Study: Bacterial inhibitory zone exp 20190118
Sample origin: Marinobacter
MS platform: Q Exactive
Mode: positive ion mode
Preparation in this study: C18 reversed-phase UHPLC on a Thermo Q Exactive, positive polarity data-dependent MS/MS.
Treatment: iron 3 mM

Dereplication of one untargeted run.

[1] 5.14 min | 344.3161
326.3054:100[C20H40NO2+ (loss of H2O)] 308.2946:79[C20H38NO+ (loss of 2 H2O)] 95.0855:19[C7H11+] 109.1012:19[C8H13+] 81.0700:17[C6H9+] 89.0598:14 344.3209:12 123.1168:11[C9H15+] 97.1011:11[C7H13+] 207.1745:11
Annotation?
C20H42NO3+; most likely C20H41NO3 as [M+H]+. No structure assigned.

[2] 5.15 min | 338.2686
320.2585:100[C20H34NO2+ (loss of H2O)] 338.2691:76[C20H36NO3+ precursor] 303.2319:59[C20H31O2+ (loss of H2O + NH3)] 149.1325:39[C11H17+] 109.1014:24[C8H13+] 123.1167:21[C9H15+] 107.0855:20[C8H11+] 321.2423:20[C20H33O3+ (loss of NH3)] 95.0854:17[C7H11+] 285.2209:16[C20H29O+ (loss of 2 H2O + NH3)]
What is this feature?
Ion formula C20H36NO3+; adduct and structure open.

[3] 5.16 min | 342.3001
324.2898:100[C20H38NO2+ (loss of H2O)] 306.2791:26[C20H36NO+ (loss of 2 H2O)] 187.1118:23 109.1012:22[C8H13+] 95.0856:20[C7H11+] 81.0701:17[C6H9+] 342.3002:16[C20H40NO3+ precursor] 151.1482:14[C11H19+] 121.1011:14[C9H13+] 107.0855:13[C8H11+]
What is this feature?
Ion formula C20H40NO3+; adduct and structure open.

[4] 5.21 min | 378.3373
100.1122:100[C6H14N+] 378.3375:65[C24H44NO2+ precursor] 117.0700:11[C9H9+] 83.0857:10[C6H11+] 95.0856:9[C7H11+] 279.2322:9[C18H31O2+ (loss of C6H13N)] 360.1465:9 81.0701:9[C6H9+] 342.1363:7 109.1013:6[C8H13+]
Annotation?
C24H44NO2+; most likely C24H43NO2 as [M+H]+. No structure assigned.

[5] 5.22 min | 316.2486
116.0707:100[C5H10NO2+] 134.0812:16[C5H12NO3+] 106.0863:10[C4H12NO2+] 107.0492:7[C7H7O+] 88.0758:4 298.0719:2 95.0856:1 113.0597:1 109.1013:1 149.0599:1
Which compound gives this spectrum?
Ion formula C17H34NO4+; adduct and structure open.
